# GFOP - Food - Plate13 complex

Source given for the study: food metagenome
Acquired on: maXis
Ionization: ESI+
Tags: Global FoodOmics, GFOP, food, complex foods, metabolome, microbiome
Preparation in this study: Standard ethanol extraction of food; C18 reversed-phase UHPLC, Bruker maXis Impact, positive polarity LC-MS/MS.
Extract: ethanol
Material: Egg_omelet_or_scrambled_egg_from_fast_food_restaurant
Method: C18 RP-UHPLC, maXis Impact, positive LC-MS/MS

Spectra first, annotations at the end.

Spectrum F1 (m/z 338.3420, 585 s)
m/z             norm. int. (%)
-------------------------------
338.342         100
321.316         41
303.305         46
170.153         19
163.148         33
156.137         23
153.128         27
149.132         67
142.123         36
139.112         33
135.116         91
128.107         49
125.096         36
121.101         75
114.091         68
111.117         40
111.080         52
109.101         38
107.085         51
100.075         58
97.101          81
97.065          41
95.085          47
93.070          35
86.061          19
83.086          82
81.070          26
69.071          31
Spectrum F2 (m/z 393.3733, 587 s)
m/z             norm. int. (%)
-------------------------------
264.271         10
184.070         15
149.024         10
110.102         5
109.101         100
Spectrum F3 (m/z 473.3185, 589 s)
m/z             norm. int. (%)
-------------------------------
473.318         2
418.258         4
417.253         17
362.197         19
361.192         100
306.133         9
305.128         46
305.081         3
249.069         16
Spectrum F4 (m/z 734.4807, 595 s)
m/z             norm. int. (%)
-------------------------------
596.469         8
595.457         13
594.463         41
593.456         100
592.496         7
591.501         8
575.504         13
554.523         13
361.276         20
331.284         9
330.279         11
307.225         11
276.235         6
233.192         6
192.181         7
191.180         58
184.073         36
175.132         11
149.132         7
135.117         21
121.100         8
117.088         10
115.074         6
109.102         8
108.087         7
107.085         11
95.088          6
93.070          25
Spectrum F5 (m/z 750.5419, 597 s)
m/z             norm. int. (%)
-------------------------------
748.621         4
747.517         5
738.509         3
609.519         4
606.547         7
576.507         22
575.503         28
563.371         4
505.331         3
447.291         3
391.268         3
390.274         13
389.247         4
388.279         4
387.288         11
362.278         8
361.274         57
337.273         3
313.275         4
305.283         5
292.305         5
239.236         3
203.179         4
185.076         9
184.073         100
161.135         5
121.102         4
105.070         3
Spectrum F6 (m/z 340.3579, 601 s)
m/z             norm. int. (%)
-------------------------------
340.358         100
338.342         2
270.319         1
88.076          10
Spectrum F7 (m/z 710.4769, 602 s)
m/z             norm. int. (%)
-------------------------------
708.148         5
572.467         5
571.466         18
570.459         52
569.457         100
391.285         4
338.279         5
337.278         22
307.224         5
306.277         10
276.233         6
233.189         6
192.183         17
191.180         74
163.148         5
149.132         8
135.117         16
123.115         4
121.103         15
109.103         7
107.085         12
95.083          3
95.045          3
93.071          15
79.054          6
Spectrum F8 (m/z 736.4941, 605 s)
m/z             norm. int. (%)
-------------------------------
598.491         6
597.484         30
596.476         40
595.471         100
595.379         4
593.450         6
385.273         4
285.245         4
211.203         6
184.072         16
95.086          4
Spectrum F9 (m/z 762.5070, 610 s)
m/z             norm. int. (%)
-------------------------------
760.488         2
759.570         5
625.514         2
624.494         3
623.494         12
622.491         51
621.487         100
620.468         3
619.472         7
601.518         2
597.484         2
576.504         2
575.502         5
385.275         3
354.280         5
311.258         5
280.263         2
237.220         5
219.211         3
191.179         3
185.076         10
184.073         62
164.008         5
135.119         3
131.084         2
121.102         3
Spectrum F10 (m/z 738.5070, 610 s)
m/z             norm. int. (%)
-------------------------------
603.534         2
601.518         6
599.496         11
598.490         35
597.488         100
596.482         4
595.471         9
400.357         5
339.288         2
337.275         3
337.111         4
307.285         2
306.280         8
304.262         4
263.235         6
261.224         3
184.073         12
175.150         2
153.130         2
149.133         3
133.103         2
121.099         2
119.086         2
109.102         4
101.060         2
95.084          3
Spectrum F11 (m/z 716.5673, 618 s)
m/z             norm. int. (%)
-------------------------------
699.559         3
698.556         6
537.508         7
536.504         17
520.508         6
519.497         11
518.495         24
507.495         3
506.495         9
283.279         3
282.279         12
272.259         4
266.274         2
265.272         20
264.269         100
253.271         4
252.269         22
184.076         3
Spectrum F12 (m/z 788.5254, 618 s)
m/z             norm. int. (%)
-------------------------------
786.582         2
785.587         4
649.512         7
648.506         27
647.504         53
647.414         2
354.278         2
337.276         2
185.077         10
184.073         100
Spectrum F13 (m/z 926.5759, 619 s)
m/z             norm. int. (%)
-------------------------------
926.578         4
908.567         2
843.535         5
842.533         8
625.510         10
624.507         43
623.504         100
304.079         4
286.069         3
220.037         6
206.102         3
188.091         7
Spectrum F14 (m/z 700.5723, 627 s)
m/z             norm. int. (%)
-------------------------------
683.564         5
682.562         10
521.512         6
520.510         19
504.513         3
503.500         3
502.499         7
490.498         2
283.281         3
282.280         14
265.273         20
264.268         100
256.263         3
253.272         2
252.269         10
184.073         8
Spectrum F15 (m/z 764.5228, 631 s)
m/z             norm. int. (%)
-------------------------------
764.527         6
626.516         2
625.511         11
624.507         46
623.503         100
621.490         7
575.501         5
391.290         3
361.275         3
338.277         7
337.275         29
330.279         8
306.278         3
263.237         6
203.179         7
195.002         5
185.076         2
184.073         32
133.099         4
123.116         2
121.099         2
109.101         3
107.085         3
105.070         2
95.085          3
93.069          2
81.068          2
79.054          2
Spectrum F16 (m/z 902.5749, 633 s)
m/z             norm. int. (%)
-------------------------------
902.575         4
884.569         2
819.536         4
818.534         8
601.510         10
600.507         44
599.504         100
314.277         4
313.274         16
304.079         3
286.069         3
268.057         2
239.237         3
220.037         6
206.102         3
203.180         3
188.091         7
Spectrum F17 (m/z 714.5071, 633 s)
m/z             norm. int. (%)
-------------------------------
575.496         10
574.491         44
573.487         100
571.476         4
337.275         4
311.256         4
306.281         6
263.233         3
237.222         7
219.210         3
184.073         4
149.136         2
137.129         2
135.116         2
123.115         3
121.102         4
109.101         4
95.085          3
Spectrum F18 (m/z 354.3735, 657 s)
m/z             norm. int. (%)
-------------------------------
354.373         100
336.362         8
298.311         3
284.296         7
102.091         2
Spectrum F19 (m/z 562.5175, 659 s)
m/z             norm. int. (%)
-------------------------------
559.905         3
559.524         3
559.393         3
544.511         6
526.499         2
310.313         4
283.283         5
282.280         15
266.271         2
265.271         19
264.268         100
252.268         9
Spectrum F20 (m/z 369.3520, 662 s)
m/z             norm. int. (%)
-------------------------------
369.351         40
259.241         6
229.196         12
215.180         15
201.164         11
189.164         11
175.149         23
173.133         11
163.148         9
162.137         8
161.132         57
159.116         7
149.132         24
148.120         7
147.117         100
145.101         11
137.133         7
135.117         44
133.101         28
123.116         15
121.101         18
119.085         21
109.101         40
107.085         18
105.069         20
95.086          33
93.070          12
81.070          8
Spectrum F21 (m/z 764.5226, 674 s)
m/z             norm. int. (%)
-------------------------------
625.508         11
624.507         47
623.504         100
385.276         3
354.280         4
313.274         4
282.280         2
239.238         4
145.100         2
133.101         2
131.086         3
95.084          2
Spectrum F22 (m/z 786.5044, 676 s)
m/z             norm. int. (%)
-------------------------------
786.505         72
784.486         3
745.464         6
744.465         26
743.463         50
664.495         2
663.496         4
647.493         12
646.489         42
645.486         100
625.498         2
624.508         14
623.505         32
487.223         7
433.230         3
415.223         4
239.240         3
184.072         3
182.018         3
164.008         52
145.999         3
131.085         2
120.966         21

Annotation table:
F1 (338.3420): The ion is C22H44NO+. Likely class: Fatty Acyls.
Fragment ions: 81.070 = C6H9+; 83.086 = C6H11+; 86.061 = C4H8NO+; 93.070 = C7H9+; 95.085 = C7H11+; 97.065 = C6H9O+; 97.101 = C7H13+; 100.075 = C5H10NO+; 107.085 = C8H11+; 109.101 = C8H13+; 111.080 = C7H11O+; 111.117 = C8H15+; 114.091 = C6H12NO+; 121.101 = C9H13+; 125.096 = C8H13O+; 128.107 = C7H14NO+; 135.116 = C10H15+; 139.112 = C9H15O+; 142.123 = C8H16NO+; 149.132 = C11H17+; 153.128 = C10H17O+; 156.137 = C9H18NO+; 163.148 = C12H19+; 170.153 = C10H20NO+; 303.305 = C22H39+; 321.316 = C22H41O+; 338.342 = C22H44NO+ (precursor)
F2 (393.3733): The ion is C26H49O2+.
Fragment ions: 109.101 = C8H13+
F3 (473.3185): Ion C29H46O3P+, likely [M+H]+ of C29H45O3P; structure open. Estimated probability 0.94.
Structure candidates for C29H45O3P [M+H]+, most likely first: CC(C)(C)c1ccc(OP(C)(=O)Oc2ccc(C(C)(C)C)cc2C(C)(C)C)c(C(C)(C)C)c1 0.25; bis(2,4-ditert-butylphenyl) methyl phosphite, COP(Oc1ccc(C(C)(C)C)cc1C(C)(C)C)Oc1ccc(C(C)(C)C)cc1C(C)(C)C 0.14; Cc1cc(C(C)(C)C)c(OP(O)Oc2ccc(C(C)(C)C)cc2C(C)(C)C)c(C(C)(C)C)c1 0.11; other 0.50
Fragment ions: 305.128 = C17H22O3P+; 361.192 = C21H30O3P+; 417.253 = C25H38O3P+; 473.318 = C29H46O3P+ (precursor)
F4 (734.4807): The ion is C41H69NO8P+. Likely class: Glycerophospholipids. Estimated probability 0.96.
Fragment ions: 93.070 = C7H9+; 107.085 = C8H11+; 109.102 = C8H13+; 121.100 = C9H13+; 135.117 = C10H15+; 149.132 = C11H17+; 175.132 = C9H19O3+; 184.073 = C5H15NO4P+; 307.225 = C19H31O3+; 330.279 = C22H36NO+; 331.284 = C19H39O4+; 361.276 = C26H35N+•; 575.504 = C37H67O4+; 593.456 = C39H61O4+; 594.463 = C35H65NO4P+
F5 (750.5419): The ion is C43H77NO7P+. Likely class: Glycerophospholipids. Estimated probability 0.91.
Fragment ions: 184.073 = C5H15NO4P+; 305.283 = C21H37O+; 361.274 = C23H37O3+; 387.288 = C25H39O3+; 389.247 = C27H33O2+; 390.274 = C20H41NO4P+; 575.503 = C37H67O4+
F6 (340.3579): Ion C22H46NO+, likely [M+H]+ of C22H45NO; structure open.
Structure candidates for C22H45NO [M+H]+, most likely first: N-octadecylbutanamide, CCCCCCCCCCCCCCCCCCNC(=O)CCC 0.11; 4-octadecylmorpholine, CCCCCCCCCCCCCCCCCCN1CCOCC1 0.06; 2-methyl-N-octadecylpropanamide, CCCCCCCCCCCCCCCCCCNC(=O)C(C)C 0.03; other 0.80
Fragment ions: 88.076 = C4H10NO+; 340.358 = C22H46NO+ (precursor)
F7 (710.4769): Level 3: PE 34:5 | C39H68NO8P | [M+H]+.
Fragment ions: 79.054 = C6H7+; 107.085 = C8H11+; 135.117 = C10H15+; 149.132 = C11H17+; 163.148 = C12H19+; 191.180 = C14H23+; 233.189 = C16H25O+; 391.285 = C24H39O4+; 569.457 = C37H61O4+
F8 (736.4941): The ion is C41H71NO8P+. Likely class: Glycerophospholipids. Estimated probability 0.99.
Fragment ions: 95.086 = C7H11+; 385.273 = C25H37O3+; 595.471 = C39H63O4+
F9 (762.5070): The ion is C43H73NO8P+. Estimated probability 0.99.
Fragment ions: 184.073 = C5H15NO4P+; 237.220 = C16H29O+; 311.258 = C19H35O3+; 575.502 = C37H67O4+; 619.472 = C41H63O4+; 621.487 = C41H65O4+
F10 (738.5070): The ion is C41H73NO8P+. Likely class: Glycerophospholipids. Estimated probability 1.00.
Fragment ions: 184.073 = C5H15NO4P+; 400.357 = C27H46NO+; 596.482 = C35H67NO4P+; 597.488 = C39H65O4+; 601.518 = C39H69O4+
F11 (716.5673): Ion C40H78NO9+, likely [M+H]+ of C40H77NO9; structure open. Likely class: Sphingolipids. Estimated probability 1.00.
Fragment ions: 252.269 = C17H34N+; 264.269 = C18H34N+; 272.259 = C16H34NO2+; 282.279 = C18H36NO+; 520.508 = C34H66NO2+; 536.504 = C34H66NO3+; 698.556 = C40H76NO8+
F12 (788.5254): The ion is C45H75NO8P+.
Fragment ions: 184.073 = C5H15NO4P+; 647.504 = C43H67O4+
F13 (926.5759): The ion is C49H85NO13P+. Likely class: Glycerophospholipids.
Fragment ions: 188.091 = C8H14NO4+; 220.037 = C7H11NO5P+; 304.079 = C8H19NO9P+; 623.504 = C41H67O4+; 842.533 = C48H77NO9P+; 843.535 = C45H80O12P+; 926.578 = C49H85NO13P+ (precursor)
F14 (700.5723): Lipid: HexCer 18:1;O2/16:0 (C40H77NO8, [M+H]+).
Fragment ions: 252.269 = C17H34N+; 264.268 = C18H34N+; 282.280 = C18H36NO+; 502.499 = C34H64NO+; 520.510 = C34H66NO2+; 682.562 = C40H76NO7+
F15 (764.5228): The ion is C43H75NO8P+. Likely class: Glycerophospholipids. Estimated probability 1.00.
Fragment ions: 184.073 = C5H15NO4P+; 203.179 = C15H23+; 263.237 = C18H31O+; 330.279 = C22H36NO+; 337.275 = C21H37O3+; 575.501 = C37H67O4+; 623.503 = C41H67O4+; 764.527 = C43H75NO8P+ (precursor)
F16 (902.5749): The ion is C47H85NO13P+. Likely class: Glycerophospholipids. Estimated probability 0.98.
Fragment ions: 188.091 = C8H14NO4+; 220.037 = C7H11NO5P+; 313.274 = C19H37O3+; 599.504 = C39H67O4+; 818.534 = C46H77NO9P+; 902.575 = C47H85NO13P+ (precursor)
F17 (714.5071): PE 34:3, C39H72NO8P, [M+H]+; phosphatidylethanolamine by its class-specific fragments.
Fragment ions: 237.222 = C16H29O+; 573.487 = C37H65O4+
F18 (354.3735): Ion C23H48NO+, likely [M+H]+ of C23H47NO; structure open.
Fragment ions: 102.091 = C5H12NO+; 298.311 = C19H40NO+; 336.362 = C23H46N+; 354.373 = C23H48NO+ (precursor)
F19 (562.5175): Fragments are those of a ceramide. Mass fits Cer 18:1;O2/18:2, C36H67NO3, as [M+H]+.
Fragment ions: 252.268 = C17H34N+; 264.268 = C18H34N+
F20 (369.3520): The ion is C27H45+.
Fragment ions: 81.070 = C6H9+; 93.070 = C7H9+; 95.086 = C7H11+; 105.069 = C8H9+; 107.085 = C8H11+; 109.101 = C8H13+; 119.085 = C9H11+; 121.101 = C9H13+; 123.116 = C9H15+; 133.101 = C10H13+; 135.117 = C10H15+; 145.101 = C11H13+; 147.117 = C11H15+; 149.132 = C11H17+; 159.116 = C12H15+; 161.132 = C12H17+; 163.148 = C12H19+; 173.133 = C13H17+; 189.164 = C14H21+; 201.164 = C15H21+; 215.180 = C16H23+; 259.241 = C19H31+; 369.351 = C27H45+ (precursor)
F21 (764.5226): Fragments are those of a phosphatidylethanolamine. Mass fits PE 38:6, C43H74NO8P, as [M+H]+. Sum composition; the individual chains are not resolved.
Fragment ions: 313.274 = C19H37O3+; 623.504 = C41H67O4+
F22 (786.5044): Ion C43H74NNaO8P+, likely [M+Na]+ of C43H74NO8P; structure open. Estimated probability 0.97.
Fragment ions: 164.008 = C2H8NNaO4P+; 487.223 = C25H37NaO6P+; 623.505 = C41H67O4+; 743.463 = C41H69NaO8P+; 786.505 = C43H74NNaO8P+ (precursor)
